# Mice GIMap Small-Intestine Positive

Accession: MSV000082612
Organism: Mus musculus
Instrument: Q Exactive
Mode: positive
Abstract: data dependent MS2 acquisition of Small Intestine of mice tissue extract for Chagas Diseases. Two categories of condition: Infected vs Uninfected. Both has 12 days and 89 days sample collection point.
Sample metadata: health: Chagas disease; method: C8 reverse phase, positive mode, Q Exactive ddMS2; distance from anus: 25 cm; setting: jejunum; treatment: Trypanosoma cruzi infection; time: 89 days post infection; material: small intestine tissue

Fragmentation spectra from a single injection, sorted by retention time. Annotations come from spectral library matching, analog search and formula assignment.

spec = Spectrum(title=1, charge="1+", precursor=274.1763, rt_seconds=66, data=[(56.0498, 57, "C3H6N+"), (60.0447, 110, "C2H6NO+"), (70.0652, 229, "C4H8N+"), (72.0808, 374, "C4H10N+"), (74.0601, 71, "C3H8NO+"), (84.0445, 174, "C4H6NO+"), (84.0808, 334, "C5H10N+"), (86.0964, 999, "C5H12N+"), (110.0713, 70, "C5H8N3+"), (121.0284, 277, "C7H5O2+"), (129.1022, 306, "C6H13N2O+"), (130.0865, 48, "C6H12NO2+"), (147.1127, 44, "C6H15N2O2+"), (151.0391, 56), (157.0977, 51, "C7H13N2O2+"), (157.1336, 362, "C8H17N2O+"), (161.0919, 75, "C6H13N2O3+"), (167.0341, 111), (175.1193, 76), (179.0337, 52), (185.1285, 199, "C9H17N2O2+ loss of C3H7NO2"), (197.0445, 86)])
C12H24N3O4+; most likely C12H23N3O4 as [M+H]+. No structure assigned. (p = 0.96).
Chance of each structure for C12H23N3O4 [M+H]+: Ile-Ala-Ala, CCC(C)C(N)C(=O)NC(C)C(=O)NC(C)C(=O)O (0.15); Leu-Ala-Ala, CC(C)CC(N)C(=O)NC(C)C(=O)NC(C)C(=O)O (0.11); other (0.74)

spec = Spectrum(title=2, charge="1+", precursor=303.1666, rt_seconds=68, data=[(56.0499, 110, "C3H6N+"), (70.0653, 383, "C4H8N+"), (72.0809, 240, "C4H10N+"), (74.0602, 117, "C3H8NO+"), (84.0445, 191, "C4H6NO+"), (84.0808, 469, "C5H10N+"), (85.0398, 149, "C3H5N2O+"), (86.0965, 999, "C5H12N+"), (87.0554, 274, "C3H7N2O+"), (88.0395, 123, "C3H6NO2+"), (110.0238, 243, "C5H4NO2+"), (110.0713, 292, "C5H8N3+"), (115.0501, 119, "C4H7N2O2+"), (116.0707, 116, "C5H10NO2+"), (127.0503, 173, "C5H7N2O2+"), (129.1023, 223, "C6H13N2O+"), (132.1020, 222, "C6H14NO2+"), (143.1180, 159, "C7H15N2O+"), (172.0719, 154, "C6H10N3O3+"), (189.1236, 222, "C8H17N2O3+"), (223.1077, 146, "C11H15N2O3+ loss of CH8N2O2"), (285.1570, 113)])
C12H23N4O5+; most likely C12H22N4O5 as [M+H]+. No structure assigned. (p = 0.97)

spec = Spectrum(title=3, charge="1+", precursor=232.1544, rt_seconds=69, data=[(60.0810, 80, "C3H10N+"), (72.0808, 75, "C4H10N+"), (84.0808, 46, "C5H10N+"), (85.0284, 999, "C4H5O2+"), (86.0964, 143, "C5H12N+"), (87.0998, 81), (173.0809, 93, "C8H13O4+ loss of C3H9N"), (232.1548, 340, "precursor")])
CAR 4:0, C11H21NO4, [M+H]+; acylcarnitine by its class-specific fragments.

spec = Spectrum(title=4, charge="1+", precursor=159.0917, rt_seconds=70, data=[(55.9347, 345), (60.0447, 41), (72.0808, 40), (72.9372, 121), (88.9684, 40), (89.9399, 43), (90.9477, 68), (107.9504, 59), (114.0913, 42), (115.0542, 98, "C9H7+ loss of CH4N2"), (117.0572, 94, "C8H7N+•"), (128.9508, 291), (130.0652, 206, "C9H8N+ loss of CH3N"), (132.0808, 866, "C9H10N+ loss of HCN"), (135.9454, 150), (142.0652, 161, "C10H8N+ loss of NH3"), (146.9614, 46), (159.0917, 999, "precursor")])
Composition C10H11N2+; not identified further. (p = 1.00).
Chance of each structure for C10H12N2O [M+H-H2O]+: 2-amino-1-(1H-indol-3-yl)ethanol, NCC(O)c1c[nH]c2ccccc12 (0.11); other (0.89)

spec = Spectrum(title=5, charge="1+", precursor=460.3128, rt_seconds=70, data=[(56.0498, 73, "C3H6N+"), (70.0653, 261, "C4H8N+"), (72.0808, 340, "C4H10N+"), (74.0601, 95, "C3H8NO+"), (84.0445, 235, "C4H6NO+"), (84.0808, 999, "C5H10N+"), (86.0965, 794, "C5H12N+"), (101.0712, 108, "C4H9N2O+"), (102.0549, 131, "C4H8NO2+"), (110.0715, 53, "C5H8N3+"), (129.1023, 542, "C6H13N2O+"), (130.0499, 70, "C5H8NO3+"), (130.0865, 144, "C6H12NO2+"), (147.0765, 111, "C5H11N2O3+"), (147.1127, 163, "C6H15N2O2+"), (173.0925, 68, "C7H13N2O3+"), (173.1287, 225, "C8H17N2O2+"), (201.0878, 96, "C8H13N2O4+"), (201.1229, 72, "C9H17N2O3+"), (242.1503, 59, "C11H20N3O3+"), (260.1971, 86, "C12H26N3O3+"), (460.3162, 211, "precursor")])
C21H42N5O6+; most likely C21H41N5O6 as [M+H]+. No structure assigned. (p = 0.91).
Chance of each structure for C21H41N5O6 [M+H]+: CC(C)CC(NC(=O)C(NC(=O)C(N)CCCCN)C(C)C)C(=O)NC(C(=O)O)C(C)O (in silico) (0.08); CCC(C)C(NC(=O)C(NC(=O)C(N)CCCCN)C(C)C)C(=O)NC(C(=O)O)C(C)O (in silico) (0.03); other (0.89)

spec = Spectrum(title=6, charge="1+", precursor=182.0814, rt_seconds=71, data=[(91.0542, 262, "C7H7+ loss of C2H5NO3"), (95.0492, 94, "C6H7O+ loss of C3H5NO2"), (119.0492, 347, "C8H7O+ loss of CH5NO2"), (123.0440, 436, "C7H7O2+ loss of C2H5NO"), (136.0758, 999, "C8H10NO+ loss of CH2O2"), (147.0440, 168, "C9H7O2+ loss of H2O + NH3"), (165.0546, 368, "C9H9O3+ loss of NH3"), (182.0810, 49, "precursor")])
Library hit: Tyrosine; C9H11NO3; [M+H]+; c1(CC(N)C(=O)O)ccc(O)cc1.

spec = Spectrum(title=7, charge="1+", precursor=304.1863, rt_seconds=71, data=[(56.0498, 62, "C3H6N+"), (69.0336, 98, "C4H5O+"), (70.0652, 190, "C4H8N+"), (72.0809, 178, "C4H10N+"), (74.0601, 175, "C3H8NO+"), (84.0444, 103, "C4H6NO+"), (84.0808, 185, "C5H10N+"), (85.0397, 56, "C3H5N2O+"), (86.0964, 604, "C5H12N+"), (88.0393, 133, "C3H6NO2+"), (110.0714, 54, "C5H8N3+"), (113.0597, 999, "C6H9O2+"), (116.0706, 58, "C5H10NO2+"), (127.0503, 102, "C5H7N2O2+"), (129.1022, 64, "C6H13N2O+"), (130.0654, 52, "C9H8N+"), (132.1020, 135, "C6H14NO2+"), (159.0917, 61, "C10H11N2+"), (159.1125, 66, "C7H15N2O2+"), (187.1441, 85, "C9H19N2O2+"), (191.1026, 84, "C7H15N2O4+"), (215.1392, 91, "C10H19N2O3+ loss of C3H7NO2")])
C13H26N3O5+; most likely C13H25N3O5 as [M+H]+. No structure assigned. (p = 0.97)

spec = Spectrum(title=8, charge="1+", precursor=473.3083, rt_seconds=73, data=[(55.0546, 53, "C4H7+"), (70.0653, 48, "C4H8N+"), (72.0808, 507, "C4H10N+"), (84.0808, 492, "C5H10N+"), (86.0964, 875, "C5H12N+"), (87.0554, 81, "C3H7N2O+"), (98.0237, 57, "C4H4NO2+"), (113.1072, 36, "C6H13N2+"), (129.1022, 248, "C6H13N2O+"), (130.0864, 223, "C6H12NO2+"), (138.0914, 122, "C8H12NO+"), (141.1023, 195, "C7H13N2O+"), (147.1128, 269, "C6H15N2O2+"), (155.1179, 267, "C8H15N2O+"), (183.1129, 183, "C9H15N2O2+"), (200.1395, 704, "C9H18N3O2+"), (228.1345, 226, "C10H18N3O3+"), (246.1813, 215, "C11H24N3O3+"), (268.1661, 43, "C13H22N3O3+"), (327.2026, 156, "C15H27N4O4+"), (456.2820, 90, "C21H38N5O6+ loss of NH3"), (473.3086, 999, "precursor")])
C21H41N6O6+; most likely C21H40N6O6 as [M+H]+. No structure assigned. Likely class: Polypeptides. (p = 1.00).
Chance of each structure for C21H40N6O6 [M+H]+: CC(C)CC(NC(=O)C(N)CC(N)=O)C(=O)NC(C(=O)NC(CCCCN)C(=O)O)C(C)C (in silico) (0.17); CCC(C)C(NC(=O)C(N)CC(N)=O)C(=O)NC(C(=O)NC(CCCCN)C(=O)O)C(C)C (in silico) (0.05); other (0.78)

spec = Spectrum(title=9, charge="1+", precursor=362.1922, rt_seconds=74, data=[(69.0700, 80, "C5H9+"), (70.0652, 70, "C4H8N+"), (74.0600, 57, "C3H8NO+"), (81.0335, 45, "C5H5O+"), (84.0444, 153, "C4H6NO+"), (86.0964, 999, "C5H12N+"), (102.0550, 124, "C4H8NO2+"), (120.0655, 131, "C4H10NO3+"), (136.0618, 62), (152.0567, 167), (213.0871, 80, "C9H13N2O4+"), (215.1390, 286, "C10H19N2O3+"), (231.0975, 134, "C9H15N2O5+"), (243.1339, 380, "C11H19N2O4+"), (344.1808, 59, "C15H26N3O6+ loss of H2O")])
C15H28N3O7+; most likely C15H27N3O7 as [M+H]+. No structure assigned. Likely class: Polypeptides. (p = 1.00).
Chance of each structure for C15H27N3O7 [M+H]+: Ile-Glu-Thr, CCC(C)C(N)C(=O)NC(CCC(=O)O)C(=O)NC(C(=O)O)C(C)O (0.42); Leu-Glu-Thr, CC(C)CC(N)C(=O)NC(CCC(=O)O)C(=O)NC(C(=O)O)C(C)O (0.07); other (0.51)

spec = Spectrum(title=10, charge="1+", precursor=469.2411, rt_seconds=75, data=[(70.0651, 55, "C4H8N+"), (72.0809, 59, "C4H10N+"), (83.0603, 81, "C4H7N2+"), (86.0965, 41, "C5H12N+"), (93.0447, 73, "C5H5N2+"), (110.0713, 999, "C5H8N3+"), (156.0768, 93, "C6H10N3O2+"), (176.0818, 82, "C9H10N3O+"), (194.0927, 71, "C9H12N3O2+"), (239.1141, 60, "C10H15N4O3+"), (249.0989, 53, "C11H13N4O3+"), (267.1089, 207, "C11H15N4O4+"), (320.1350, 46, "C14H18N5O4+"), (469.2406, 206, "precursor")])
C20H33N6O7+; most likely C20H32N6O7 as [M+H]+. No structure assigned. (p = 0.99).
Chance of each structure for C20H32N6O7 [M+H]+: CC(C)CC(NC(=O)C(C)NC(=O)C(CCC(=O)O)NC(=O)C(N)Cc1cnc[nH]1)C(=O)O (in silico) (0.11); CCC(C)C(NC(=O)C(C)NC(=O)C(CCC(=O)O)NC(=O)C(N)Cc1cnc[nH]1)C(=O)O (in silico) (0.07); other (0.82)

spec = Spectrum(title=11, charge="1+", precursor=518.2820, rt_seconds=77, data=[(70.0653, 140, "C4H8N+"), (72.0810, 52, "C4H10N+"), (84.0445, 208, "C4H6NO+"), (84.0808, 999, "C5H10N+"), (86.0965, 199, "C5H12N+"), (101.0709, 40, "C4H9N2O+"), (102.0551, 106, "C4H8NO2+"), (129.1022, 388, "C6H13N2O+"), (132.1019, 75, "C6H14NO2+"), (240.1346, 78, "C11H18N3O3+"), (518.2822, 335, "precursor")])
Composition C22H40N5O9+; not identified further. Likely class: Polypeptides. (p = 0.99)

spec = Spectrum(title=12, charge="1+", precursor=560.3405, rt_seconds=79, data=[(56.0498, 47, "C3H6N+"), (70.0653, 41, "C4H8N+"), (83.0605, 62, "C4H7N2+"), (84.0445, 167, "C4H6NO+"), (84.0808, 999, "C5H10N+"), (86.0964, 78, "C5H12N+"), (101.0710, 76, "C4H9N2O+"), (129.1023, 375, "C6H13N2O+"), (140.0708, 49, "C7H10NO2+"), (145.0972, 50, "C6H13N2O2+"), (205.0975, 83, "C11H13N2O2+"), (239.1505, 72, "C11H19N4O2+"), (240.1346, 62, "C11H18N3O3+"), (257.1609, 48, "C11H21N4O3+"), (560.3405, 469, "precursor")])
Composition C24H46N7O8+; not identified further. (p = 0.98)

spec = Spectrum(title=13, charge="1+", precursor=286.1762, rt_seconds=79, data=[(70.0653, 999, "C4H8N+"), (72.0809, 262, "C4H10N+"), (84.0444, 53, "C4H6NO+"), (84.0808, 137, "C5H10N+"), (86.0965, 133, "C5H12N+"), (110.0715, 57, "C5H8N3+"), (116.0707, 163, "C5H10NO2+"), (129.1022, 59, "C6H13N2O+"), (141.1022, 109, "C7H13N2O+"), (143.1180, 51, "C7H15N2O+"), (169.0973, 134, "C8H13N2O2+"), (286.1767, 116, "precursor")])
C13H24N3O4+; most likely C13H23N3O4 as [M+H]+. No structure assigned. (p = 0.96)

spec = Spectrum(title=14, charge="1+", precursor=352.1238, rt_seconds=83, data=[(60.0447, 302, "C2H6NO+"), (70.0652, 355, "C4H8N+"), (72.0808, 434, "C4H10N+"), (84.0444, 569, "C4H6NO+"), (84.0808, 577, "C5H10N+"), (86.0964, 406, "C5H12N+"), (102.0551, 230, "C4H8NO2+"), (110.0711, 154), (112.0392, 135, "C5H6NO2+"), (120.0808, 949, "C8H10N+"), (121.0284, 622, "C7H5O2+"), (123.0439, 143, "C7H7O2+"), (124.0393, 168, "C6H6NO2+"), (129.1021, 401), (130.0499, 181, "C5H8NO3+"), (151.0390, 254, "C8H7O3+"), (167.0339, 277, "C8H7O4+"), (179.0340, 244, "C9H7O4+"), (197.0445, 265), (232.0820, 132, "C9H14NO6+"), (274.0922, 999, "C11H16NO7+ loss of C2H6O3"), (334.1133, 230, "C13H20NO9+ loss of H2O")])
C13H22NO10+; most likely C13H21NO10 as [M+H]+. No structure assigned. Likely class: Organooxygen compounds. (p = 0.98).
Chance of each structure for C13H21NO10 [M+H]+: N-Acetyl-9-O-acetylneuraminic acid, CC(=O)NC1C(O)CC(O)(C(=O)O)OC1C(O)C(O)COC(C)=O (0.25); CC(=O)NC1C(OC(C)=O)CC(O)(C(=O)O)OC1C(O)C(O)CO (0.11); 7-O-Acetyl-N-acetylneuraminic acid, CC(=O)NC1C(O)CC(O)(C(=O)O)OC1C(OC(C)=O)C(O)CO (0.11); CC(=O)NC1C(O)CC(O)(C(=O)O)OC1C(O)C(CO)OC(C)=O (0.04); CC(=O)NC(C(O)CC(=O)C(=O)O)C(O)C(O)C(O)COC(C)=O (0.04); other (0.45)

spec = Spectrum(title=15, charge="1+", precursor=506.2458, rt_seconds=86, data=[(55.0546, 88, "C4H7+"), (60.0447, 84, "C2H6NO+"), (70.0652, 127, "C4H8N+"), (72.0809, 999, "C4H10N+"), (84.0443, 54, "C4H6NO+"), (84.0809, 102, "C5H10N+"), (86.0964, 145, "C5H12N+"), (87.0553, 46, "C3H7N2O+"), (102.0550, 42, "C4H8NO2+"), (110.0712, 45, "C5H8N3+"), (115.0501, 49, "C4H7N2O2+"), (116.0706, 45, "C5H10NO2+"), (129.1020, 64, "C6H13N2O+"), (157.0606, 93, "C6H9N2O3+"), (175.0712, 41, "C6H11N2O4+"), (187.1079, 42, "C8H15N2O3+"), (203.0663, 104, "C7H11N2O5+"), (205.1182, 53, "C8H17N2O4+"), (302.1349, 257, "C12H20N3O6+"), (401.2026, 54, "C17H29N4O7+")])
C20H36N5O10+; most likely C20H35N5O10 as [M+H]+. No structure assigned. (p = 0.90).
Chance of each structure for C20H35N5O10 [M+H]+: CC(C)C(NC(=O)C(CO)NC(=O)C(N)CC(=O)O)C(=O)NC(C(=O)NC(CO)C(=O)O)C(C)C (in silico) (0.13); other (0.87)

spec = Spectrum(title=16, charge="1+", precursor=267.1341, rt_seconds=90, data=[(55.0546, 56), (56.0499, 220, "C3H6N+"), (57.0701, 49), (58.0654, 51, "C3H8N+"), (60.0447, 73), (69.0700, 51, "C5H9+"), (70.0653, 234, "C4H8N+"), (72.0809, 263, "C4H10N+"), (74.0601, 999, "C3H8NO+"), (84.0445, 123, "C4H6NO+"), (84.0808, 325, "C5H10N+"), (86.0965, 220, "C5H12N+"), (95.0857, 69), (110.0713, 93), (120.0448, 50), (120.0809, 642, "C8H10N+"), (129.1022, 134, "C6H13N2O+"), (136.0759, 53, "C8H10NO+"), (166.0863, 411, "C9H12NO2+"), (221.1286, 57, "C12H17N2O2+ loss of CH2O2"), (249.1235, 74, "C13H17N2O3+ loss of H2O"), (267.1339, 203, "precursor")])
Formula C13H18N2O4, ion [M+H]+. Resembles H-Thr-Phe-OH (CC(O)C(N)C(=O)NC(Cc1ccccc1)C(=O)O) but not peak for peak; possibly an isomer.

spec = Spectrum(title=17, charge="1+", precursor=348.1765, rt_seconds=91, data=[(56.0498, 134, "C3H6N+"), (60.0447, 538, "C2H6NO+"), (62.0603, 104, "C2H8NO+"), (70.0652, 210, "C4H8N+"), (72.0808, 177, "C4H10N+"), (74.0601, 438, "C3H8NO+"), (84.0444, 408, "C4H6NO+"), (84.0808, 129, "C5H10N+"), (86.0964, 876, "C5H12N+"), (88.0393, 89, "C3H6NO2+"), (98.0600, 100, "C5H8NO+"), (102.0550, 214, "C4H8NO2+"), (126.0550, 423, "C6H8NO2+"), (129.0660, 147, "C5H9N2O2+"), (132.1019, 354, "C6H14NO2+"), (144.0654, 146, "C6H10NO3+"), (154.0498, 143, "C7H8NO3+"), (171.0764, 318, "C7H11N2O3+"), (189.0870, 642, "C7H13N2O4+"), (201.1236, 154, "C9H17N2O3+"), (217.0819, 999, "C8H13N2O5+"), (219.1339, 176, "C9H19N2O4+")])
C14H26N3O7+; most likely C14H25N3O7 as [M+H]+. No structure assigned. (p = 0.98)

spec = Spectrum(title=18, charge="1+", precursor=290.1713, rt_seconds=91, data=[(56.0498, 88, "C3H6N+"), (60.0447, 330, "C2H6NO+"), (70.0652, 252, "C4H8N+"), (72.0808, 163, "C4H10N+"), (74.0601, 423, "C3H8NO+"), (84.0445, 98, "C4H6NO+"), (84.0808, 123, "C5H10N+"), (86.0600, 154, "C4H8NO+"), (86.0964, 999, "C5H12N+"), (87.0553, 140, "C3H7N2O+"), (110.0714, 284, "C5H8N3+"), (113.0709, 153, "C5H9N2O+"), (120.0808, 89, "C8H10N+"), (131.0816, 745, "C5H11N2O2+"), (132.1019, 404, "C6H14NO2+"), (143.1181, 115, "C7H15N2O+"), (159.0764, 615, "C6H11N2O3+"), (173.1286, 85, "C8H17N2O2+"), (175.1192, 75), (189.1236, 72, "C8H17N2O3+"), (201.1233, 74, "C9H17N2O3+ loss of C3H7NO2"), (272.1606, 108, "C12H22N3O4+ loss of H2O")])
C12H24N3O5+; most likely C12H23N3O5 as [M+H]+. No structure assigned. Likely class: Carboxylic acids and derivatives. (p = 0.96).
Chance of each structure for C12H23N3O5 [M+H]+: Thr-Gly-Leu, CC(C)CC(NC(=O)CNC(=O)C(N)C(C)O)C(=O)O (0.29); Thr-Gly-Ile, CCC(C)C(NC(=O)CNC(=O)C(N)C(C)O)C(=O)O (0.13); other (0.58)

spec = Spectrum(title=19, charge="1+", precursor=182.0813, rt_seconds=92, data=[(91.0542, 263, "C7H7+ loss of C2H5NO3"), (95.0491, 100, "C6H7O+ loss of C3H5NO2"), (119.0491, 364, "C8H7O+ loss of CH5NO2"), (123.0440, 453, "C7H7O2+ loss of C2H5NO"), (136.0758, 999, "C8H10NO+ loss of CH2O2"), (147.0440, 178, "C9H7O2+ loss of H2O + NH3"), (165.0546, 378, "C9H9O3+ loss of NH3"), (182.0808, 56, "precursor")])
Neutral formula C9H11NO3 ([M+H]+); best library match Tyrosine, SMILES NC(Cc1ccc(O)cc1)C(=O)O.

spec = Spectrum(title=20, charge="1+", precursor=192.0689, rt_seconds=94, data=[(55.9347, 155), (56.0498, 461, "C3H6N+"), (61.0109, 283, "C2H5S+"), (72.9372, 150), (86.0059, 148, "C3H4NS+"), (90.9477, 235), (98.0601, 568, "C5H8NO+ loss of C2H6O2S"), (104.0529, 679, "C4H10NS+ loss of C3H4O3"), (105.0699, 106), (120.0809, 97), (132.9584, 243), (133.0318, 243, "C5H9O2S+ (*C(CCSC)C(=O)O)"), (133.9662, 427), (144.0656, 507, "C6H10NO3+ loss of CH4S"), (146.0272, 162, "C5H8NO2S+ loss of C2H6O"), (146.0602, 999), (146.0965, 308), (150.0582, 309, "C5H12NO2S+ loss of C2H2O"), (151.9768, 235), (160.9532, 160), (161.9614, 101), (174.0222, 97)])
C7H13NO3S, seen as [M+H]+. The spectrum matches N-acetyl-dl-methionine, CSCCC(NC(C)=O)C(=O)O (MSI level 2).

spec = Spectrum(title=21, charge="1+", precursor=194.1176, rt_seconds=95, data=[(56.0499, 49, "C3H6N+"), (58.0654, 177, "C3H8N+"), (70.0652, 135, "C4H8N+"), (72.0808, 190, "C4H10N+"), (82.9333, 51), (84.0808, 81, "C5H10N+"), (86.0965, 223, "C5H12N+"), (103.0542, 54, "C8H7+ loss of C3H9NO2"), (105.0700, 95, "C8H9+ loss of C3H7NO2"), (107.0492, 162, "C7H7O+ loss of C4H9NO"), (112.0217, 54), (120.0809, 441, "C8H10N+ loss of C3H6O2"), (121.0652, 53, "C8H9O+ loss of C3H7NO"), (135.0442, 837, "C8H7O2+ loss of C3H9N"), (141.9703, 63), (148.0761, 108, "C9H10NO+ loss of C2H6O"), (148.1122, 175, "C10H14N+ loss of CH2O2"), (158.0268, 78), (170.9146, 49), (170.9733, 77), (175.1184, 74), (194.1174, 999, "precursor")])
Composition C11H16NO2+; not identified further. Possibly formed in the source. (p = 0.99)

spec = Spectrum(title=22, charge="1+", precursor=318.1658, rt_seconds=96, data=[(69.0700, 44, "C5H9+"), (70.0652, 148, "C4H8N+"), (72.0808, 190, "C4H10N+"), (84.0444, 262, "C4H6NO+"), (84.0808, 105, "C5H10N+"), (86.0964, 999, "C5H12N+"), (88.0393, 103, "C3H6NO2+"), (96.0443, 67, "C5H6NO+"), (102.0550, 161, "C4H8NO2+"), (120.0808, 40, "C8H10N+"), (124.0394, 59, "C6H6NO2+"), (129.1022, 55, "C6H13N2O+"), (132.1020, 322, "C6H14NO2+"), (141.0659, 308, "C6H9N2O2+"), (143.1180, 59, "C7H15N2O+"), (159.0764, 346, "C6H11N2O3+"), (187.0714, 345, "C7H11N2O4+"), (189.1233, 84, "C8H17N2O3+"), (201.1232, 98, "C9H17N2O3+"), (229.1183, 68, "C10H17N2O4+ loss of C3H7NO2"), (247.1284, 56, "C10H19N2O5+ loss of C3H5NO")])
C13H24N3O6+; most likely C13H23N3O6 as [M+H]+. No structure assigned. Likely class: Carboxylic acids and derivatives. (p = 0.95).
Chance of each structure for C13H23N3O6 [M+H]+: Glu-Gly-Leu, CC(C)CC(NC(=O)CNC(=O)C(N)CCC(=O)O)C(=O)O (0.16); Glu-Gly-Ile, CCC(C)C(NC(=O)CNC(=O)C(N)CCC(=O)O)C(=O)O (0.08); other (0.76)

spec = Spectrum(title=23, charge="1+", precursor=469.2411, rt_seconds=96, data=[(60.0448, 96, "C2H6NO+"), (70.0652, 234, "C4H8N+"), (72.0809, 111, "C4H10N+"), (83.0604, 72, "C4H7N2+"), (84.0446, 141, "C4H6NO+"), (84.0808, 153, "C5H10N+"), (86.0964, 107, "C5H12N+"), (93.0449, 71, "C5H5N2+"), (102.0552, 70, "C4H8NO2+"), (110.0713, 999, "C5H8N3+"), (120.0808, 44, "C8H10N+"), (126.0549, 78, "C6H8NO2+"), (181.1087, 42, "C8H13N4O+"), (209.1035, 116, "C9H13N4O2+"), (217.0823, 42, "C8H13N2O5+"), (267.1090, 99, "C11H15N4O4+"), (469.2432, 191, "precursor")])
C20H33N6O7+; most likely C20H32N6O7 as [M+H]+. No structure assigned. Likely class: Polypeptides. (p = 0.96).
Chance of each structure for C20H32N6O7 [M+H]+: CC(C)CC(NC(=O)C(C)NC(=O)C(CCC(=O)O)NC(=O)C(N)Cc1cnc[nH]1)C(=O)O (in silico) (0.11); CCC(C)C(NC(=O)C(C)NC(=O)C(CCC(=O)O)NC(=O)C(N)Cc1cnc[nH]1)C(=O)O (in silico) (0.07); other (0.82)

spec = Spectrum(title=24, charge="1+", precursor=586.2832, rt_seconds=97, data=[(69.0701, 85, "C5H9+"), (70.0652, 977, "C4H8N+"), (83.0603, 80, "C4H7N2+"), (84.0444, 217, "C4H6NO+"), (86.0964, 999, "C5H12N+"), (88.0394, 74, "C3H6NO2+"), (101.0709, 66, "C4H9N2O+"), (125.0710, 154, "C6H9N2O+"), (171.0762, 67, "C7H11N2O3+"), (183.1491, 79, "C10H19N2O+"), (185.0921, 217, "C8H13N2O3+"), (196.0606, 258, "C9H10NO4+"), (213.0871, 184, "C9H13N2O4+"), (226.0826, 75, "C9H12N3O4+"), (227.0663, 109, "C9H11N2O5+"), (242.1502, 92, "C11H20N3O3+"), (243.1090, 250, "C9H15N4O4+"), (244.0927, 160, "C9H14N3O5+"), (261.1196, 291, "C9H17N4O5+"), (326.1710, 140, "C15H24N3O5+"), (454.2290, 198, "C20H32N5O7+"), (586.2799, 156, "precursor")])
C24H40N7O10+; most likely C24H39N7O10 as [M+H]+. No structure assigned. Likely class: Polypeptides. (p = 0.99).
Chance of each structure for C24H39N7O10 [M+H]+: CCC(C)C(NC(=O)C1CCCN1C(=O)C(N)CC(=O)O)C(=O)NC(CCC(N)=O)C(=O)NC(CC(N)=O)C(=O)O (in silico) (0.17); other (0.83)

spec = Spectrum(title=25, charge="1+", precursor=304.1863, rt_seconds=97, data=[(56.0498, 51, "C3H6N+"), (69.0336, 97, "C4H5O+"), (70.0652, 109, "C4H8N+"), (72.0808, 127, "C4H10N+"), (74.0601, 207, "C3H8NO+"), (84.0444, 88, "C4H6NO+"), (84.0808, 95, "C5H10N+"), (86.0964, 497, "C5H12N+"), (101.0711, 44, "C4H9N2O+"), (110.0713, 75, "C5H8N3+"), (113.0597, 999, "C6H9O2+"), (129.1023, 40, "C6H13N2O+"), (132.1020, 120, "C6H14NO2+"), (145.0971, 138, "C6H13N2O2+"), (159.1127, 72, "C7H15N2O2+"), (173.0921, 126, "C7H13N2O3+"), (187.1443, 57, "C9H19N2O2+"), (191.1024, 69, "C7H15N2O4+"), (208.8829, 54), (215.1391, 68, "C10H19N2O3+ loss of C3H7NO2")])
C13H26N3O5+; most likely C13H25N3O5 as [M+H]+. No structure assigned. (p = 0.98).
Chance of each structure for C13H25N3O5 [M+H]+: Thr-Ala-Ile, CCC(C)C(NC(=O)C(C)NC(=O)C(N)C(C)O)C(=O)O (0.23); Ala-Thr-Ile, CCC(C)C(NC(=O)C(NC(=O)C(C)N)C(C)O)C(=O)O (0.03); other (0.74)
